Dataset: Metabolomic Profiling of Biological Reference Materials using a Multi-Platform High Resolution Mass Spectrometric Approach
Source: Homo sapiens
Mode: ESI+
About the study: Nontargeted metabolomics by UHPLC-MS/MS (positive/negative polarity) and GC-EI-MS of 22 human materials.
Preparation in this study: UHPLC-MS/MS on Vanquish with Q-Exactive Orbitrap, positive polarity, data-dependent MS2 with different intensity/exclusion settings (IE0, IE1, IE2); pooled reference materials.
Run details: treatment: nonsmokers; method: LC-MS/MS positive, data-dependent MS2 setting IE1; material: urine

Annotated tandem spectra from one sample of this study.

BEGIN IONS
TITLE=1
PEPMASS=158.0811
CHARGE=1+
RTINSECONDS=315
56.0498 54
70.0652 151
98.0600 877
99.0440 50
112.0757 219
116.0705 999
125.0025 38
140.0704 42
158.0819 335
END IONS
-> Main product ions: 116.0705 C5H10NO2+, 112.0757 C6H10NO+, 99.0440 C5H7O2+, 98.0600 C5H8NO+, 70.0652 C4H8N+, 56.0498 C3H6N+. Composition C7H12NO3+; not identified further.
Chance of each structure for C7H11NO3 [M+H]+: 16% N-acetylproline, CC(=O)N1CCCC1C(=O)O | 5% 1-acetylpyrrolidine-3-carboxylic acid, CC(=O)N1CCC(C(=O)O)C1 | 79% something else

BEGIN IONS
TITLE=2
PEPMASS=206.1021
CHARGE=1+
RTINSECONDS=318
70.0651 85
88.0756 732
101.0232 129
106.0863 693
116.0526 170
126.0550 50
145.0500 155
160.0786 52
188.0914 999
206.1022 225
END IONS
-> C8H16NO5+; most likely C8H15NO5 as [M+H]+. No structure assigned.
Chance of each structure for C8H15NO5 [M+H]+: 31% 4-[bis(2-hydroxyethyl)amino]-4-oxobutanoic acid, O=C(O)CCC(=O)N(CCO)CCO | 6% O=C(O)CCC(=O)OCCNCCO (in silico) | 63% something else

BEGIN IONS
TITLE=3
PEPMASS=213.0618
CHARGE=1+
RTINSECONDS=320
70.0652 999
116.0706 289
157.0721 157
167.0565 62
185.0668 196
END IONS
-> Fragments: 185.0668 C6H9N4O3+, 70.0652 C4H8N+. Best formula C7H8N4O4 as [M+H]+; not identified further.

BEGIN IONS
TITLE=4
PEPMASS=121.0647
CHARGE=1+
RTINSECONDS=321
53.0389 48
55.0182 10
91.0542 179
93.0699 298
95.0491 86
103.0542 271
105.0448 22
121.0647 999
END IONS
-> Composition C8H9O+; not identified further. Class: Benzene and substituted derivatives.

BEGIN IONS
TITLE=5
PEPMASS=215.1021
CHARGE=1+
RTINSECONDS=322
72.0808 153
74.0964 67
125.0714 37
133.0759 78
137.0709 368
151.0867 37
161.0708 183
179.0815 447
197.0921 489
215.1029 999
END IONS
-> C9H15N2O4+; most likely C9H14N2O4 as [M+H]+. No structure assigned.
Chance of each structure for C9H14N2O4 [M+H]+: 8% 1-(5-methylpyrazin-2-yl)butane-1,2,3,4-tetrol, Cc1cnc(C(O)C(O)C(O)CO)cn1 | 7% 1-(6-methylpyrazin-2-yl)butane-1,2,3,4-tetrol, Cc1cncc(C(O)C(O)C(O)CO)n1 | 4% OCc1nccnc1CC(O)C(O)CO (in silico) | 81% something else

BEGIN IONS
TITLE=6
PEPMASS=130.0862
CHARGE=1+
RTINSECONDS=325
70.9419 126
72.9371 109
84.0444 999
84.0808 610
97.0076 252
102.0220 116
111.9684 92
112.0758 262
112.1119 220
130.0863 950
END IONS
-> Main product ions: 112.0758 C6H10NO+, 84.0808 C5H10N+, 84.0444 C4H6NO+. Composition C6H12NO2+; not identified further. Class: Carboxylic acids and derivatives.

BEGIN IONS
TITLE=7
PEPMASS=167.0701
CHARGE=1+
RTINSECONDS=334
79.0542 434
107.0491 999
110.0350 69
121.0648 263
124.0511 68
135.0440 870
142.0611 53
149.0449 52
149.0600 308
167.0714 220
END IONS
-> Composition C9H11O3+; not identified further.
Chance of each structure: 20% COC(C(=O)O)c1ccccc1 as [M+H]+ | 5% Vanylglycol, COc1cc(C(O)CO)ccc1O as [M+H-H2O]+ | 75% something else

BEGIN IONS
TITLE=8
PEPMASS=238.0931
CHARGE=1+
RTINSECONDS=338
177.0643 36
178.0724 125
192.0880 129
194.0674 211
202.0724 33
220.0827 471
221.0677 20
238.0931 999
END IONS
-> Neutral losses: H2O (water) to 220.0827. Neutral formula C9H11N5O3 ([M+H]+); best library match Biopterin, SMILES CC(O)C(O)c1cnc2[nH]c(N)nc(=O)c2n1. (Organoheterocyclic compounds / Pteridines and derivatives)

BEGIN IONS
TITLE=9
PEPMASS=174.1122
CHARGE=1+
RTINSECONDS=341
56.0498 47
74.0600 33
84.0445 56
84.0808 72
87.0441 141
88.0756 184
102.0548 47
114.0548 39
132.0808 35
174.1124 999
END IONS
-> Peaks explained: 88.0756 C4H10NO+, 87.0441 C4H7O2+, 84.0808 C5H10N+. C8H16NO3+; most likely C8H15NO3 as [M+H]+. No structure assigned.

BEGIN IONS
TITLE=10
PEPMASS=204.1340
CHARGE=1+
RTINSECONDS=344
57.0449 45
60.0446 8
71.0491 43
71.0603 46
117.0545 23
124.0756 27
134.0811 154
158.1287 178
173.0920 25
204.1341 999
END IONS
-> Peaks explained: 158.1287 C7H16N3O+, 134.0811 C5H12NO3+, 71.0603 C3H7N2+. C8H18N3O3+; most likely C8H17N3O3 as [M+H]+. No structure assigned.
Chance of each structure for C8H17N3O3 [M+H]+: 22% CN=C(NC)NCCCC(O)C(=O)O (in silico) | 78% something else

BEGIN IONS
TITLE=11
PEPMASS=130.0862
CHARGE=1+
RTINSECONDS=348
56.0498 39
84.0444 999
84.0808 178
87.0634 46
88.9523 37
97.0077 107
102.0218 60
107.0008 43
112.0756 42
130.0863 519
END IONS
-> Composition C6H12NO2+; not identified further. Class: Carboxylic acids and derivatives. Possibly formed in the source.

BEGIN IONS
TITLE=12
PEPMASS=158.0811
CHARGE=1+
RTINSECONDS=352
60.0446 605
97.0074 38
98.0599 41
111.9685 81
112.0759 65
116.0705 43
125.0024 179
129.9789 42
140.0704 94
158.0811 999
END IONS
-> Best ion formula, uncertain: C7H12NO3+.
